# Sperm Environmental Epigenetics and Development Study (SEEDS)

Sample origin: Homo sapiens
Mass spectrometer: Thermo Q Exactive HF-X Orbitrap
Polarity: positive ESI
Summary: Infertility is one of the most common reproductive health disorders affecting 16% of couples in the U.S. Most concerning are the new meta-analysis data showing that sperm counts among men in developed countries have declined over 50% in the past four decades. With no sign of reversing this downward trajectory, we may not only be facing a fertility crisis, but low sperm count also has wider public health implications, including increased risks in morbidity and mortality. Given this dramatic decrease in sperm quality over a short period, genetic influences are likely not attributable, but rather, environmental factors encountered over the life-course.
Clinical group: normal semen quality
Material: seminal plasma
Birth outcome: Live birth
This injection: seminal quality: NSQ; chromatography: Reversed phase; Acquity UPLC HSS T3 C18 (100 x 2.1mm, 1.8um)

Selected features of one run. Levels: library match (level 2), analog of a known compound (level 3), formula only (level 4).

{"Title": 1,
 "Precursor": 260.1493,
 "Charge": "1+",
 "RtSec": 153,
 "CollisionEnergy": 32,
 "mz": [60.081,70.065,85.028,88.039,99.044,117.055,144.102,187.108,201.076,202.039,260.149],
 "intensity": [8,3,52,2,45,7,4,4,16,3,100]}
Lipid: CAR 5:1;O (C12H21NO5, [M+H]+).

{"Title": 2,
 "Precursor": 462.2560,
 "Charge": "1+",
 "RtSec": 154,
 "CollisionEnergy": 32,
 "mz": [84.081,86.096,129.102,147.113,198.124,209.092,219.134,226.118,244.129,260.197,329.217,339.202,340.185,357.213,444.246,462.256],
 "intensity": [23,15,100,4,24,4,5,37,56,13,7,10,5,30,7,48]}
C19H36N5O8+; most likely C19H35N5O8 as [M+H]+. No structure assigned. Likely class: Polypeptides. (p = 1.00).
Candidates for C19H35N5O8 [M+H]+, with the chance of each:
- CCC(C)C(NC(=O)C(CCCCN)NC(=O)C(N)CC(=O)O)C(=O)NC(CO)C(=O)O (in silico): 0.15
- CC(C)CC(NC(=O)C(CCCCN)NC(=O)C(N)CC(=O)O)C(=O)NC(CO)C(=O)O (in silico): 0.03
- something else: 0.82

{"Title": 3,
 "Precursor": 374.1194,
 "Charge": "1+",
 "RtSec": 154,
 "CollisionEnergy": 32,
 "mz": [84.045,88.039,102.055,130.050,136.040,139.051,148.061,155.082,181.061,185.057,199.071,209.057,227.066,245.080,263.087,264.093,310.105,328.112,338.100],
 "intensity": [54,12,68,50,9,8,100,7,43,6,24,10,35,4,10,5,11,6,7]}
C14H20N3O9+; most likely C14H19N3O9 as [M+H]+. No structure assigned. (p = 0.90).
Candidates, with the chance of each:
- O=C(O)CCC(NC(=O)C(CC(=O)O)NC(=O)C1CCC(=O)N1)C(=O)O as [M+H]+ (in silico): 0.13
- Glu-Asp-Glu, NC(CCC(=O)O)C(=O)NC(CC(=O)O)C(=O)NC(CCC(=O)O)C(=O)O as [M+H-H2O]+: 0.07
- something else: 0.80

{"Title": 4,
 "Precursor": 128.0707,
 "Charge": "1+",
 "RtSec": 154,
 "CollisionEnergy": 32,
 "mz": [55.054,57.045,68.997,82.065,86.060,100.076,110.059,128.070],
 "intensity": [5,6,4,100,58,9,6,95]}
Best ion formula, uncertain: C6H10NO2+. (p = 0.85)

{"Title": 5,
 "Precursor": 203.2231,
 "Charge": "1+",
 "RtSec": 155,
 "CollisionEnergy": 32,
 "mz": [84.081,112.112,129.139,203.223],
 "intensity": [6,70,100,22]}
Spermine, C10H26N4, [M+H]+, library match (level 2). SMILES NCCCNCCCCNCCCN. Compound class: Organonitrogen compounds.

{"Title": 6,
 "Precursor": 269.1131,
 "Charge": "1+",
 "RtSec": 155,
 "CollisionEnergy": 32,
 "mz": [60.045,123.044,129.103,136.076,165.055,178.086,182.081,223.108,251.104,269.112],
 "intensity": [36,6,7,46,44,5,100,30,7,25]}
[M+H]+, C12H16N2O5, NC(CO)C(=O)NC(Cc1ccc(O)cc1)C(=O)O, Ser-Tyr [level 2]. Belongs to Carboxylic acids and derivatives.

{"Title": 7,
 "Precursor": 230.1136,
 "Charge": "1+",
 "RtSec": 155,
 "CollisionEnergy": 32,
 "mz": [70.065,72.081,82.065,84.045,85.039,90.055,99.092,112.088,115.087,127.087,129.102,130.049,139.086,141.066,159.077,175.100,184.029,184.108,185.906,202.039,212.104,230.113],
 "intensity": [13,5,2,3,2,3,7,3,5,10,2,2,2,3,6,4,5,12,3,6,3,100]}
C9H16N3O4+; most likely C9H15N3O4 as [M+H]+. No structure assigned. (p = 0.84)

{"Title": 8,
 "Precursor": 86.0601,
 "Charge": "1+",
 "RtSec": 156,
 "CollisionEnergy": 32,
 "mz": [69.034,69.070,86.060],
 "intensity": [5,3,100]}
Ion formula C4H8NO+; adduct and structure open. (p = 1.00)

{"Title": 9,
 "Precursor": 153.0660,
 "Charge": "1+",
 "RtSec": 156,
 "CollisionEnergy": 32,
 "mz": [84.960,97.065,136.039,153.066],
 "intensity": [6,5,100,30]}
Ion formula C7H9N2O2+; adduct and structure open. May be an in-source fragment. (p = 1.00)

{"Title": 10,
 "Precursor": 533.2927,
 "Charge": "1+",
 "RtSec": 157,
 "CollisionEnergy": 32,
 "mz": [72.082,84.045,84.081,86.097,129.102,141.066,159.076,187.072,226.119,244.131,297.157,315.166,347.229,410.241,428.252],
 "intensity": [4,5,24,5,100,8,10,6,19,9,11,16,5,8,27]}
C22H41N6O9+; most likely C22H40N6O9 as [M+H]+. No structure assigned. Likely class: Carboxylic acids and derivatives. (p = 0.98)

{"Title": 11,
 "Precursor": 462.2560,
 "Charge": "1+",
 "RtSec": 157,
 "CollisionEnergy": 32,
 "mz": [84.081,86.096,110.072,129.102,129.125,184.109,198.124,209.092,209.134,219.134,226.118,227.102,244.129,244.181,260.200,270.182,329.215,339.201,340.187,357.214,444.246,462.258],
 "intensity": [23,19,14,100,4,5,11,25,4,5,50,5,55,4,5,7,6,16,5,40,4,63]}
C19H36N5O8+; most likely C19H35N5O8 as [M+H]+. No structure assigned. Likely class: Polypeptides. (p = 0.99).
Candidates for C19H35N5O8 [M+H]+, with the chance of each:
- CCC(C)C(NC(=O)C(CCCCN)NC(=O)C(N)CC(=O)O)C(=O)NC(CO)C(=O)O (in silico): 0.15
- CC(C)CC(NC(=O)C(CCCCN)NC(=O)C(N)CC(=O)O)C(=O)NC(CO)C(=O)O (in silico): 0.03
- something else: 0.82

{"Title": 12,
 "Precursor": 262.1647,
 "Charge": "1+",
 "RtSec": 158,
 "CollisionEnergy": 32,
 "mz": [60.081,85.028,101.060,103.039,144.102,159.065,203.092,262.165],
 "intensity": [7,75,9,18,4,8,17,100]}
Lipid: CAR 5:0;O (C12H23NO5, [M+H]+).
